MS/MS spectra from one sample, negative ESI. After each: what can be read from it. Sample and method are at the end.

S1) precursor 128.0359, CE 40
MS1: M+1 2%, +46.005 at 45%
57.0348 2 C3H5O- (loss of C2HNO2)
79.9930 2
80.9612 2
82.0300 6 C4H4NO- (loss of CH2O2)
84.0456 2 C4H6NO- (loss of CO2)
128.0358 100 C5H6NO3- (precursor)
Call: The ion is C5H6NO3-. tR 76 s.

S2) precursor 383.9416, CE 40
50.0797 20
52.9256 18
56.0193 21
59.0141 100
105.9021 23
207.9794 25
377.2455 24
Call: No annotation. tR 636 s.

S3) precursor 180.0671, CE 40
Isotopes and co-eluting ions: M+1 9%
72.0093 30 C2H2NO2-
74.0249 4 C2H4NO2- glycinate
93.0349 23 C6H5O- (piece *c1ccc(O)cc1)
106.0425 2
107.0507 3 C7H7O- (piece *Cc1ccc(O)cc1)
119.0506 65 C8H7O- (loss of CH3NO2)
134.0618 2 C8H8NO- (loss of CH2O2)
163.0406 84 C9H7O3- (loss of NH3)
164.0443 2
180.0671 100 C9H10NO3- (precursor)
Call: Putatively Tyrosine (C9H11NO3, [M-H]-): NC(Cc1ccc(O)cc1)C(=O)O. tR 117 s.

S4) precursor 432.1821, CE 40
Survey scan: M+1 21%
128.0356 66 C5H6NO3-
143.0467 68 C5H7N2O3-
160.0085 25 C5H6NO3S-
175.0664 20
272.0861 28
302.3036 61
306.0772 100 C10H16N3O6S-
Call: C18H30N3O7S-; most likely C18H31N3O7S as [M-H]-. No structure assigned. Likely class: Carboxylic acids and derivatives. tR 580 s.
Ranked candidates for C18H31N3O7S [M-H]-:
- CCCCCC(CC=O)SCC(NC(=O)CCC(N)C(=O)O)C(=O)NCC(=O)O, p=27%
- something else, p=73%

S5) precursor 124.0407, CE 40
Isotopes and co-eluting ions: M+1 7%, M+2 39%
66.0351 58 C4H4N- (loss of C2H2O2)
72.0527 24
73.0718 22
94.0304 100 C5H4NO- (loss of CH2O)
124.0412 83 C6H6NO2- (precursor)
Call: C6H6NO2-; most likely C6H7NO2 as [M-H]-. No structure assigned. Likely class: Organooxygen compounds. tR 153 s.
Ranked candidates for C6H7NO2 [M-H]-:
- 5-(hydroxymethyl)-1H-pyrrole-2-carbaldehyde, O=Cc1ccc(CO)[nH]1, p=24%
- 4-(hydroxymethyl)-1H-pyrrole-2-carbaldehyde, O=Cc1cc(CO)c[nH]1, p=13%
- 3-(hydroxymethyl)-1H-pyrrole-2-carbaldehyde, O=Cc1[nH]ccc1CO, p=9%
- something else, p=54%

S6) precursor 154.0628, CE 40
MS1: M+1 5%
67.0303 7 C3H3N2- (loss of C3H5NO2)
72.0094 8 C2H2NO2- (loss of C4H6N2)
80.0382 9 C4H4N2-•
81.0461 10 C4H5N2- (piece *Cc1c[nH]cn1)
93.0461 66 C5H5N2- (loss of CH3NO2)
108.0571 9 C5H6N3- (loss of CH2O2)
110.0727 16 C5H8N3- (loss of CO2)
136.0519 7 C6H6N3O- (loss of H2O)
137.0361 45 C6H5N2O2- (loss of NH3)
154.0627 100 C6H8N3O2- (precursor)
Call: [M-H]-, C6H9N3O2, c1(CC(N)C(=O)O)c[nH]cn1, histidine [level 2]. tR 80 s.

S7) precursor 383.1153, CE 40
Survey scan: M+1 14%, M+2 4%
59.0139 7 C2H3O2- acetate or sugar cross-ring ion
72.0776 3
78.9594 8
86.9913 5 C3H3OS-
95.0853 3
134.0477 100 C5H4N5- deprotonated adenine
248.0588 4
383.1165 21 C14H19N6O5S- (precursor)
Call: [M-H]- of C14H20N6O5S: S-adenosylhomocysteine, Nc1ncnc2c1ncn2C1OC(CSCCC(N)C(=O)O)C(O)C1O. tR 311 s.
Ranked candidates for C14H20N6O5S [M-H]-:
- S-adenosylhomocysteine, Nc1ncnc2c1ncn2C1OC(CSCCC(N)C(=O)O)C(O)C1O, p=93%
- something else, p=7%

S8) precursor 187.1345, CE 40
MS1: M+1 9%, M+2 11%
59.0140 100 C2H3O2-
142.9256 16
143.9328 24
145.9883 9
154.9476 19
187.1347 15 C10H19O3- (precursor)
Call: The ion is C10H19O3-. tR 692 s.

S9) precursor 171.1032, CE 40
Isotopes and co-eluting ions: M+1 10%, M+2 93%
78.9593 6
83.8686 6
127.0761 6 C7H11O2- (loss of C2H4O)
127.1134 10 C8H15O- (loss of CO2)
171.1031 100 C9H15O3- (precursor)
Call: The ion is C9H15O3-. tR 173 s.

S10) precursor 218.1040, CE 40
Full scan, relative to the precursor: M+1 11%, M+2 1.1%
59.0141 4 C2H3O2- acetate or sugar cross-ring ion
71.0141 10 C3H3O2-
71.0505 16 C4H7O- (piece *C(C)(C)CO)
88.0407 100 C3H6NO2-
99.0452 6 C5H7O2-
116.9292 5
117.9294 5
146.0828 46 C6H12NO3- (piece *NC(=O)C(O)C(C)(C)CO)
200.8518 10
218.1041 26 C9H16NO5- (precursor)
Call: pantothenic acid, C9H17NO5, [M-H]-, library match (level 2). SMILES CC(C)(CO)C(O)C(=O)NCCC(=O)O. Compound class: Organic oxygen compounds / Organooxygen compounds. tR 148 s.

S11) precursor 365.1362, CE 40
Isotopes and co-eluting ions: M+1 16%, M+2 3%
125.8697 12
130.0669 32 C9H8N-
158.0619 15 C10H8NO-
183.0936 12 C12H11N2-
232.0179 14
245.0945 100 C13H13N2O3-
302.2770 12
365.1353 31 C17H21N2O7- (precursor)
Call: C17H21N2O7-; most likely C17H22N2O7 as [M-H]-. No structure assigned. tR 212 s.
Ranked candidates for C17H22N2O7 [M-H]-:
- Tryptophan 2-C-mannoside, NC(Cc1c(C2OC(CO)C(O)C(O)C2O)[nH]c2ccccc12)C(=O)O, p=23%
- O=CC(NC(Cc1c[nH]c2ccccc12)C(=O)O)C(O)C(O)C(O)CO (in silico), p=6%
- O=C(NCCc1c[nH]c2ccccc12)C(=O)C(O)C(O)C(O)C(O)CO (in silico), p=4%
- something else, p=67%

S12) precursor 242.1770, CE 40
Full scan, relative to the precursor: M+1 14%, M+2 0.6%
73.0739 1
140.9311 2
141.9290 5
142.9254 8
181.1604 27 C12H21O- (loss of CH3NO2)
198.1869 2 C12H24NO- (loss of CO2)
224.1659 6 C13H22NO2- (loss of H2O)
225.1501 34 C13H21O3- (loss of NH3)
226.1540 1
242.1769 100 C13H24NO3- (precursor)
Call: C13H24NO3-; most likely C13H25NO3 as [M-H]-. No structure assigned. Likely class: Fatty Acyls. tR 647 s.
Ranked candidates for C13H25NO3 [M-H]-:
- 13-amino-13-oxotridecanoic acid, NC(=O)CCCCCCCCCCCC(=O)O (in silico), p=17%
- something else, p=83%

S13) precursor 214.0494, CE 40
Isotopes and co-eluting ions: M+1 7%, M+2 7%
59.0141 3
78.9594 7 O3P-
88.0407 4
116.0721 100 C5H10NO2- (loss of H3PO4)
Call: C5H13NO6P-; most likely C4H12NO4P as [M+HCOO]-. No structure assigned. Likely class: Organic phosphoric acids and derivatives. This ion alone may not settle the call. tR 84 s.

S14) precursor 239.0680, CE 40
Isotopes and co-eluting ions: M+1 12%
59.0141 31 C2H3O2-
82.9004 2
116.9289 6
151.0768 3 C9H11O2- (loss of CN2O3)
179.0720 3
194.0471 2 C9H8NO4- (loss of CH3NO)
194.9084 3
207.0417 21 C9H7N2O4- (loss of CH4O)
209.0694 3
239.0678 100 C10H11N2O5- (precursor)
Call: The ion is C10H11N2O5-. Likely class: Phenols. tR 694 s.

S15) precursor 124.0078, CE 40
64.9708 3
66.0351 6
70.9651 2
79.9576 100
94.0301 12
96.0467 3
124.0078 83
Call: [M-H]- of C2H7NO3S: Taurine, NCCS(=O)(=O)O. Likely class: Organic sulfonic acids and derivatives. tR 86 s.
Ranked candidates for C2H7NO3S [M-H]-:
- Taurine, NCCS(=O)(=O)O, p=95%
- something else, p=5%

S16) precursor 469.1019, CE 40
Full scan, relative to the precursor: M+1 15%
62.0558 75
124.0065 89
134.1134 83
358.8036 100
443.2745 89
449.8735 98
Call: No confident match or formula. tR 143 s.

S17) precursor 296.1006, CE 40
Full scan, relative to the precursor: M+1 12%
121.0527 19 C5H5N4-
123.8990 14
162.1698 12
164.0583 100 C6H6N5O-
296.1010 33 C11H14N5O5- (precursor)
Call: C11H14N5O5-; most likely C11H15N5O5 as [M-H]-. No structure assigned. tR 349 s.
Ranked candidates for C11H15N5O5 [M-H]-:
- N2-Methylguanosine, CN=c1nc(O)c2ncn(C3OC(CO)C(O)C3O)c2[nH]1, p=30%
- something else, p=70%

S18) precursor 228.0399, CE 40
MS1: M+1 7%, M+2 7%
88.0407 100 C3H6NO2-
128.0357 2
130.0627 26 C4H8N3O2- (loss of H3PO4)
Call: The ion is C4H11N3O6P-. This ion alone may not settle the call. tR 80 s.

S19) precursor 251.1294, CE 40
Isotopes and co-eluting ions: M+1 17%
75.0497 14
80.9704 13
122.0281 15
134.8907 13
189.1292 100 C13H17O- (loss of CH2O3)
233.1198 39 C14H17O3- (loss of H2O)
Call: The ion is C14H19O4-. tR 687 s.

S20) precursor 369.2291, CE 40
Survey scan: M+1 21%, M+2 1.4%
59.0141 28 C2H3O2-
71.0141 21 C3H3O2-
73.0298 19 C3H5O2-
105.0717 8 C8H9-
145.0511 49 C6H9O4-
187.1494 21 C14H19-
251.1307 11 C14H19O4-
333.2083 8 C20H29O4- (loss of 2 H2O)
351.2189 27 C20H31O5- (loss of H2O)
369.2294 100 C20H33O6- (precursor)
Call: C20H33O6-; most likely C20H34O6 as [M-H]-. No structure assigned. Likely class: Fatty Acyls. tR 658 s.

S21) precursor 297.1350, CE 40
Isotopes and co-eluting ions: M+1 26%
59.0139 46 C2H3O2-
71.0140 48 C3H3O2-
73.0296 100 C3H5O2-
101.0247 96 C4H5O3-
116.9285 55
117.8656 49
163.0619 61 C6H11O5-
191.2314 47
227.8415 56
Call: The ion is C15H21O6-. tR 601 s.

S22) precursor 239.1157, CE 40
59.0141 66 C2H3O2-
81.0462 9 C4H5N2-
87.0090 16 C3H3O3-
88.0407 13 C3H6NO2-
93.0462 9 C5H5N2-
110.0728 100 C5H8N3-
128.0358 69 C5H6NO3-
141.0174 19
154.0628 79 C6H8N3O2- (loss of C4H7NO)
239.1157 59 C10H15N4O3- (precursor)
Call: The ion is C10H15N4O3-. tR 80 s.

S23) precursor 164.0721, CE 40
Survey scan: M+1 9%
72.0093 37 C2H2NO2- (loss of C7H8)
147.0456 100 C9H7O2- (loss of NH3)
148.0491 2
164.0722 48 C9H10NO2- (precursor)
Call: The ion is C9H10NO2-. Likely class: Carboxylic acids and derivatives. tR 280 s.

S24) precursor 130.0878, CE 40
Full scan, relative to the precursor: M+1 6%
82.0669 1 C5H8N- (loss of CH4O2)
84.0819 1 C5H10N- (loss of CH2O2)
101.1294 1
113.0603 1 C6H9O2- (loss of NH3)
115.9214 1
130.0878 100 C6H12NO2- (precursor)
Call: The ion is C6H12NO2-. Likely class: Carboxylic acids and derivatives. tR 144 s.

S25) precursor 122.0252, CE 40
66.0353 45 C4H4N- (loss of C2O2)
94.0302 86 C5H4NO- (loss of CO)
122.0250 100 C6H4NO2- (precursor)
Call: C6H4NO2-; most likely C6H5NO2 as [M-H]-. No structure assigned. tR 540 s.
Ranked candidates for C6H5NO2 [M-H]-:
- 1H-pyrrole-2,5-dicarbaldehyde, O=Cc1ccc(C=O)[nH]1, p=8%
- 1H-pyrrole-2,4-dicarbaldehyde, O=Cc1c[nH]c(C=O)c1, p=5%
- something else, p=87%

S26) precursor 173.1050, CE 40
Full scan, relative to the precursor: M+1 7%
71.0141 5 C3H3O2-
131.0830 100 C5H11N2O2- (loss of CH2N2)
142.9991 2
154.9479 2
156.0782 3
173.1058 4 C6H13N4O2- (precursor)
Call: The ion is C6H13N4O2-. Likely class: Carboxylic acids and derivatives. tR 89 s.

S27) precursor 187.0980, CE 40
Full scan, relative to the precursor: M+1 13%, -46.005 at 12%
59.0139 7 C2H3O2-
97.0663 14 C6H9O- (loss of C3H6O3)
125.0976 100 C8H13O- (loss of CH2O3)
159.0155 11
187.0986 52 C9H15O4- (precursor)
Call: The ion is C9H15O4-. Likely class: Fatty Acyls. tR 232 s.

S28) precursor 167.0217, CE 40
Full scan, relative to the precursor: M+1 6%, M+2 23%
69.0095 7 C2HN2O- (loss of C3H2N2O2)
78.9593 3
79.9577 3
80.9654 1
96.0208 13 C3H2N3O- (loss of C2HNO2)
97.0048 2 C3HN2O2- (loss of C2H2N2O)
100.0410 2
124.0157 62 C4H2N3O2- (loss of HNCO)
142.0264 3
167.0216 100 C5H3N4O3- (precursor)
Call: C5H4N4O3, seen as [M-H]-. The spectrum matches Uric acid, O=c1[nH]c(=O)c2[nH]c(=O)[nH]c2[nH]1 (MSI level 2). tR 82 s.

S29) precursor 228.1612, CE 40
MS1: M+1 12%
80.9542 4
140.9311 7
141.9289 24
142.9247 8
167.1447 31 C11H19O- (loss of CH3NO2)
210.1505 8 C12H20NO2- (loss of H2O)
211.1346 37 C12H19O3- (loss of NH3)
217.1714 4
228.1610 100 C12H22NO3- (precursor)
Call: C12H22NO3-; most likely C12H23NO3 as [M-H]-. No structure assigned. tR 602 s.
Ranked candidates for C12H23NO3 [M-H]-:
- 12-amino-12-oxododecanoic acid, NC(=O)CCCCCCCCCCC(=O)O (in silico), p=20%
- something else, p=80%

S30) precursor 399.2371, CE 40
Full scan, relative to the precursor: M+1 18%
59.0145 18 C2H3O2-
98.0973 17 C6H12N-
131.0832 73 C5H11N2O2-
173.1056 26 C6H13N4O2-
271.2151 25 C13H27N4O2-
357.2130 24
399.2397 100 C17H31N6O5- (precursor)
Call: C17H31N6O5-; most likely C17H32N6O5 as [M-H]-. No structure assigned. tR 418 s.

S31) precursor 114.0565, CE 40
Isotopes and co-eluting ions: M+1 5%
66.0351 3 C4H4N- (loss of CH4O2)
86.0251 2 C3H4NO2- (loss of C2H4)
112.0409 1
114.0564 100 C5H8NO2- (precursor)
Call: C5H8NO2-; most likely C5H9NO2 as [M-H]-. No structure assigned. tR 80 s.
Ranked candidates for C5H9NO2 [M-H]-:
- Proline, O=C(O)C1CCCN1, p=34%
- something else, p=66%

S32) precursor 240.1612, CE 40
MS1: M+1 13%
58.0299 10 C2H4NO-
59.0141 44 C2H3O2-
96.0092 23 C4H2NO2-
97.0170 42 C4H3NO2-•
139.9342 11
140.9305 9
141.9319 9
142.9253 12
222.1502 52 C13H20NO2- (loss of H2O)
240.1608 100 C13H22NO3- (precursor)
Call: C13H22NO3-; most likely C13H23NO3 as [M-H]-. No structure assigned. tR 700 s.

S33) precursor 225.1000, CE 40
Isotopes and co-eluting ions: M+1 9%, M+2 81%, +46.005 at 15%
59.0140 9 C2H3O2-
64.8946 6
81.0461 10 C4H5N2-
88.0406 7 C3H6NO2-
93.0459 9 C5H5N2-
110.0727 100 C5H8N3-
130.0148 7
137.0367 6 C6H5N2O2- (loss of C3H8N2O)
154.0627 89 C6H8N3O2- (loss of C3H5NO)
225.0994 59 C9H13N4O3- (precursor)
Call: C9H13N4O3-; most likely C9H14N4O3 as [M-H]-. No structure assigned. Likely class: Carboxylic acids and derivatives. tR 93 s.
Ranked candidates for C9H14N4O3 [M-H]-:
- Alanylhistidine, CC(N)C(=O)NC(Cc1cnc[nH]1)C(=O)O, p=42%
- Carnosine, NCCC(=O)NC(Cc1cnc[nH]1)C(=O)O, p=34%
- something else, p=24%

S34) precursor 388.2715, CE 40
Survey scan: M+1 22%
59.0138 100 C2H3O2-
89.9023 26
95.1079 21
300.9634 24
Call: The ion is C20H38NO6-. tR 694 s.

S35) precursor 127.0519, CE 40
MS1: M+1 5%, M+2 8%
59.0140 17 C2H3O2- (loss of C3H4N2)
67.0306 8 C3H3N2- (loss of C2H4O2)
72.0094 4 C2H2NO2- (loss of C3H5N)
74.0249 4 C2H4NO2- (loss of C3H3N)
81.0460 4 C4H5N2- (loss of CH2O2)
81.9533 6
82.0300 12 C4H4NO- (loss of CH3NO)
84.0458 5 C4H6NO- (loss of HNCO)
109.0410 15 C5H5N2O- (loss of H2O)
127.0518 100 C5H7N2O2- (precursor)
Call: The ion is C5H7N2O2-. tR 77 s.

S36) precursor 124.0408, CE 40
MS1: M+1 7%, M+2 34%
61.9142 15
66.0351 24 C4H4N- (loss of C2H2O2)
94.0302 100 C5H4NO- (loss of CH2O)
124.0406 54 C6H6NO2- (precursor)
Call: C6H6NO2-; most likely C6H7NO2 as [M-H]-. No structure assigned. tR 184 s.

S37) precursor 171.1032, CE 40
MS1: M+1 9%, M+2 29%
72.8763 5
80.9707 5
127.1136 12 C8H15O- (loss of CO2)
171.1031 100 C9H15O3- (precursor)
Call: The ion is C9H15O3-. tR 244 s.

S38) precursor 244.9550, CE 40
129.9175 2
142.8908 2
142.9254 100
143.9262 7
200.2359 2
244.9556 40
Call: No annotation. tR 638 s.

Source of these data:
Organism or sample type: Mus musculus
Acquired on: Thermo Q Exactive HF hybrid Orbitrap
This injection: material: anterior cingulate cortex; genotype: Shank3b knockout; chromatography: Reversed phase; Thermo Hypersil GOLD aQ (100 x 2.1mm,1.9um); sample source: Anterior Cingulate Cortex; treatment: KO
Title: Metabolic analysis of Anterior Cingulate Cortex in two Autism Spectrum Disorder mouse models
